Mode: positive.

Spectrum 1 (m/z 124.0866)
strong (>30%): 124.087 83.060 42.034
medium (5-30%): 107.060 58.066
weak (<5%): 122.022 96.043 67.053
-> Composition C6H10N3+; not identified further. (p = 1.00).
Assigned peaks: 124.087 precursor; 107.060 C6H7N2+; 83.060 C4H7N2+; 58.066 C3H8N+; 42.034 C2H4N+

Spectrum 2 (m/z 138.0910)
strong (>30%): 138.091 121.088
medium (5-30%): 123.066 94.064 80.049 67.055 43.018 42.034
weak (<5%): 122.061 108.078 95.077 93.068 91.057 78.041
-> Composition C8H12NO+; not identified further. (p = 1.00).
Assigned peaks: 138.091 precursor; 122.061 C7H8NO+; 121.088 C8H11N+•; 94.064 C6H8N+; 80.049 C5H6N+; 67.055 C5H7+; 43.018 C2H3O+; 42.034 C2H4N+

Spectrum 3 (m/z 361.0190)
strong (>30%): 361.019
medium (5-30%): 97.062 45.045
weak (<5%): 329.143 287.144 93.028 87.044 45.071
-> Not annotated.

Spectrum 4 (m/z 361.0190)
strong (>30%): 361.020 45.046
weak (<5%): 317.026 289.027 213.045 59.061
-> Not annotated.

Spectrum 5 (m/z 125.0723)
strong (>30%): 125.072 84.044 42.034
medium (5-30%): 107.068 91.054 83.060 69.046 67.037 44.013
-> Composition C6H9N2O+; not identified further. (p = 0.91).
Assigned peaks: 84.044 C4H6NO+; 83.060 C4H7N2+; 44.013 CH2NO+; 42.034 C2H4N+

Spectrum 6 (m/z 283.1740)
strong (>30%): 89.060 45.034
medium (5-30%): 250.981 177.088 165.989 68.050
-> C12H26O7, seen as [M+H]+; assigned to Hexaethylene glycol, OCCOCCOCCOCCOCCOCCO. Class: Organooxygen compounds. (p = 0.95).
Assigned peaks: 89.060 C4H9O2+ (*CCOCCO); 45.034 C2H5O+
Chance of each structure for C12H26O7 [M+H]+: Hexaethylene glycol, OCCOCCOCCOCCOCCOCCO (95%); other (5%)

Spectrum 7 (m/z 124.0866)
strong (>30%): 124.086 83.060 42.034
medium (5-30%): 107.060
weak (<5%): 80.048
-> Composition C6H10N3+; not identified further. (p = 1.00).
Assigned peaks: 124.086 precursor; 107.060 C6H7N2+; 83.060 C4H7N2+; 80.048 C5H6N+; 42.034 C2H4N+

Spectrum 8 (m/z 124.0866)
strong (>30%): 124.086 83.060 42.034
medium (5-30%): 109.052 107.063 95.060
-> Composition C6H10N3+; not identified further. (p = 1.00).
Assigned peaks: 124.086 precursor; 95.060 C5H7N2+; 83.060 C4H7N2+; 42.034 C2H4N+

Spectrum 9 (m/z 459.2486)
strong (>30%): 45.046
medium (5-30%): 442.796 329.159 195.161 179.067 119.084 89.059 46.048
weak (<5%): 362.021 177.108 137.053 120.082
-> No confident match or formula.

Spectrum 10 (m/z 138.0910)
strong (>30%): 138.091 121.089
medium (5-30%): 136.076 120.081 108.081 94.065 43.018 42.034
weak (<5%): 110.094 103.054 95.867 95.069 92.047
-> Composition C8H12NO+; not identified further. (p = 1.00).
Assigned peaks: 138.091 precursor; 121.089 C8H11N+•; 120.081 C8H10N+; 108.081 C7H10N+; 103.054 C8H7+; 94.065 C6H8N+; 43.018 C2H3O+; 42.034 C2H4N+
Chance of each structure: 1-hydroxy-3,4,5-trimethylpyridin-1-ium, Cc1c[n+](O)cc(C)c1C as [M]+ (23%); 1-hydroxy-2,4,6-trimethylpyridin-1-ium, Cc1cc(C)[n+](O)c(C)c1 as [M]+ (17%); 1-hydroxy-2,3,5-trimethylpyridin-1-ium, Cc1cc(C)c(C)[n+](O)c1 as [M]+ (4%); 2,3,4-trimethyl-1-oxidopyridin-1-ium, Cc1cc[n+]([O-])c(C)c1C as [M+H]+ (3%); other (53%)

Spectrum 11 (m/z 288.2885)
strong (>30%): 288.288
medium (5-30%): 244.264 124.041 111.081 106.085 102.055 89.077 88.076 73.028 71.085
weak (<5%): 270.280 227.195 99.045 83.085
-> Composition C17H38NO2+; not identified further. Class: Fatty Acyls. (p = 0.99).
Assigned peaks: 288.288 precursor; 270.280 C17H36NO+; 244.264 C15H34NO+; 111.081 C7H11O+; 83.085 C6H11+; 73.028 C3H5O2+; 71.085 C5H11+

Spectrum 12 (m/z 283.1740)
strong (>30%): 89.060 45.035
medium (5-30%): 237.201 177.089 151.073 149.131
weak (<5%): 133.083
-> C12H26O7, seen as [M+H]+; assigned to Hexaethylene glycol, OCCOCCOCCOCCOCCOCCO. Class: Organooxygen compounds. (p = 0.94).
Assigned peaks: 89.060 C4H9O2+ (*CCOCCO); 45.035 C2H5O+
Chance of each structure for C12H26O7 [M+H]+: Hexaethylene glycol, OCCOCCOCCOCCOCCOCCO (94%); other (6%)

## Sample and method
Sample origin: Homo sapiens
Acquired on: 6545 Q-TOF LC/MS
Data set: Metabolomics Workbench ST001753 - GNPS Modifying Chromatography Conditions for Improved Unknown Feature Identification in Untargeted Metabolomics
